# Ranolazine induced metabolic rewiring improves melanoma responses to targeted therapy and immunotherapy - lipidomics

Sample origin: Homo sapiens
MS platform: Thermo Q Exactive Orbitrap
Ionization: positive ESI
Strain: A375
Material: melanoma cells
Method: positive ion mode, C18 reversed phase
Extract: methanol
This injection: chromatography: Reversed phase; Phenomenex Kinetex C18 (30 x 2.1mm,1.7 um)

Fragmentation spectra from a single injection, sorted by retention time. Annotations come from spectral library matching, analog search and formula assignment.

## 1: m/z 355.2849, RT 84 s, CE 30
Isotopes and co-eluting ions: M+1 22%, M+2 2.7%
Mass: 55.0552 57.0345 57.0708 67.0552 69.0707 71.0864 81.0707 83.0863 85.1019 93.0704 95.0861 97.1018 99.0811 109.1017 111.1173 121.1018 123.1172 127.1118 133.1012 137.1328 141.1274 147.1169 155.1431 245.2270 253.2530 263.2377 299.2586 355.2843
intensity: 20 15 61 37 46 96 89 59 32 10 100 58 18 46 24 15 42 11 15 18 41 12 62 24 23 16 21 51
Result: The ion is C21H39O4+. (p = 1.00).
Peaks: 55.0552 = C4H7+; 57.0345 = C3H5O+; 57.0708 = C4H9+; 67.0552 = C5H7+; 69.0707 = C5H9+; 71.0864 = C5H11+; 81.0707 = C6H9+; 83.0863 = C6H11+; 85.1019 = C6H13+; 93.0704 = C7H9+; 95.0861 = C7H11+; 97.1018 = C7H13+; 99.0811 = C6H11O+; 109.1017 = C8H13+; 111.1173 = C8H15+; 121.1018 = C9H13+; 123.1172 = C9H15+; 127.1118 = C8H15O+; 133.1012 = C10H13+; 137.1328 = C10H17+; 141.1274 = C9H17O+; 147.1169 = C11H15+; 155.1431 = C10H19O+; 245.2270 = C18H29+; 263.2377 = C18H31O+ loss of C3H8O3; 299.2586 = C18H35O3+ loss of C3H4O; 355.2843 = C21H39O4+ (precursor)

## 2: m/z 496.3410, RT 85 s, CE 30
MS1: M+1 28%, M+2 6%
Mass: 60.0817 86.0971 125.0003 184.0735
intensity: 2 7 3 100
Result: The ion is C24H51NO7P+. (p = 1.00).
Peaks: 86.0971 = C5H12N+; 184.0735 = C5H15NO4P+

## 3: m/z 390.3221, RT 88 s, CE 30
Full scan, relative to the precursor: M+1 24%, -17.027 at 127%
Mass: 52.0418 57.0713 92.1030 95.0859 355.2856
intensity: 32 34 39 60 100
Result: The ion is C21H44NO5+. (p = 0.92).
Peaks: 95.0859 = C7H11+; 355.2856 = C21H39O4+ loss of H2O + NH3

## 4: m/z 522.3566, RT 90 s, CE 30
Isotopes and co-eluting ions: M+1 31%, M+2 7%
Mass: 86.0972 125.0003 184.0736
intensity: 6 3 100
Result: The ion is C26H53NO7P+. (p = 1.00).
Peaks: 86.0972 = C5H12N+; 184.0736 = C5H15NO4P+

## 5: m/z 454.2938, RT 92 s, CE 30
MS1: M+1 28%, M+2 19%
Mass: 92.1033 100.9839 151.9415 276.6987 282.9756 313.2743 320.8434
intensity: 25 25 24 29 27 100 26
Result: LPE 16:0, C21H44NO7P, [M+H]+; lysophosphatidylethanolamine by its class-specific fragments.
Peaks: 313.2743 = C19H37O3+

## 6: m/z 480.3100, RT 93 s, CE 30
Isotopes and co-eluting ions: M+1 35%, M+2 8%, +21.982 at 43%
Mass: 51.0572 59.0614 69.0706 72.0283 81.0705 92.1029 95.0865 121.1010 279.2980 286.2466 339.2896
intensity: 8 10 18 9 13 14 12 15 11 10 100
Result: lysophosphatidylethanolamine; LPE 18:1; C23H46NO7P; [M+H]+.
Peaks: 69.0706 = C5H9+; 81.0705 = C6H9+; 95.0865 = C7H11+; 121.1010 = C9H13+

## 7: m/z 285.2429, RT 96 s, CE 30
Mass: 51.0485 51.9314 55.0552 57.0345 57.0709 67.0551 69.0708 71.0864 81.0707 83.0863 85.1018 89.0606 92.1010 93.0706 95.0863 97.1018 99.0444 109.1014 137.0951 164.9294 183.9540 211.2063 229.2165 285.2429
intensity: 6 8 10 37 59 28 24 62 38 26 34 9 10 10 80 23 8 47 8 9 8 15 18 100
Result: The ion is C17H33O3+. Class: Glycerolipids. (p = 1.00).
Peaks: 55.0552 = C4H7+; 57.0345 = C3H5O+; 57.0709 = C4H9+; 67.0551 = C5H7+; 69.0708 = C5H9+; 71.0864 = C5H11+; 81.0707 = C6H9+; 83.0863 = C6H11+; 85.1018 = C6H13+; 93.0706 = C7H9+; 95.0863 = C7H11+; 97.1018 = C7H13+; 99.0444 = C5H7O2+; 109.1014 = C8H13+; 211.2063 = C14H27O+ loss of C3H6O2; 285.2429 = C17H33O3+ (precursor)

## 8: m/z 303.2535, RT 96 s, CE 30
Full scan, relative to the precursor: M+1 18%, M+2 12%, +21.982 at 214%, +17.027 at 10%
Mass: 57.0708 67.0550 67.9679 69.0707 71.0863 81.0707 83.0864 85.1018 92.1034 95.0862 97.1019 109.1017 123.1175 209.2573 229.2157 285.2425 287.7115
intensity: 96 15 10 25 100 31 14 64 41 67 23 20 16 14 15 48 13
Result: MG 14:0, C17H34O4, [M+H]+ (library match).
Peaks: 57.0708 = C4H9+; 67.0550 = C5H7+; 69.0707 = C5H9+; 71.0863 = C5H11+; 81.0707 = C6H9+; 83.0864 = C6H11+; 85.1018 = C6H13+; 95.0862 = C7H11+; 97.1019 = C7H13+; 109.1017 = C8H13+; 123.1175 = C9H15+

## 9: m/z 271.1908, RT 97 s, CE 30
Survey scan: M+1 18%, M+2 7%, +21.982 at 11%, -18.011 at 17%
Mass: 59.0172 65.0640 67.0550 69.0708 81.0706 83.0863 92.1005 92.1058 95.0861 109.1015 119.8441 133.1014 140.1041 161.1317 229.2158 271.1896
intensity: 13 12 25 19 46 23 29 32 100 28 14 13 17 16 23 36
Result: The ion is C15H27O4+. (p = 0.99).
Peaks: 67.0550 = C5H7+; 69.0708 = C5H9+; 81.0706 = C6H9+; 83.0863 = C6H11+; 95.0861 = C7H11+; 109.1015 = C8H13+; 133.1014 = C10H13+; 271.1896 = C15H27O4+ (precursor)

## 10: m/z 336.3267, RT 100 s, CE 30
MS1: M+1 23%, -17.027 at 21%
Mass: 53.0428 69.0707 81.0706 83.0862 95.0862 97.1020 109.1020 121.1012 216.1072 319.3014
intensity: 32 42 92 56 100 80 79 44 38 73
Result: The ion is C22H42NO+. (p = 0.96).
Peaks: 69.0707 = C5H9+; 81.0706 = C6H9+; 83.0862 = C6H11+; 95.0862 = C7H11+; 97.1020 = C7H13+; 109.1020 = C8H13+; 121.1012 = C9H13+; 319.3014 = C22H39O+ loss of NH3

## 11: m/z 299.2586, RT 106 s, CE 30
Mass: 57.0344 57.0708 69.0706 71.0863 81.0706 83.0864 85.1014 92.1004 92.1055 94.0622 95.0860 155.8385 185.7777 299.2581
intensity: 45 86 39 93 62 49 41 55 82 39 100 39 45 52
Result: The ion is C18H35O3+. (p = 1.00).
Peaks: 57.0344 = C3H5O+; 57.0708 = C4H9+; 69.0706 = C5H9+; 71.0863 = C5H11+; 81.0706 = C6H9+; 83.0864 = C6H11+; 85.1014 = C6H13+; 95.0860 = C7H11+; 299.2581 = C18H35O3+ (precursor)

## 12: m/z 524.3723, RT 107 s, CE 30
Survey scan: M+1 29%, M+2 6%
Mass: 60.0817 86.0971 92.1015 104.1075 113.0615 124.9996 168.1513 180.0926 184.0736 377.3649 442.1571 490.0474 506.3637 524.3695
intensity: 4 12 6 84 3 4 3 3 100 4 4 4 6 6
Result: Level 3: LPC 18:0 | C26H54NO7P | [M+H]+.
Peaks: 86.0971 = C5H12N+; 104.1075 = C5H14NO+; 124.9996 = C2H6O4P+; 184.0736 = C5H15NO4P+; 506.3637 = C26H53NO6P+ loss of H2O; 524.3695 = C26H55NO7P+ (precursor)
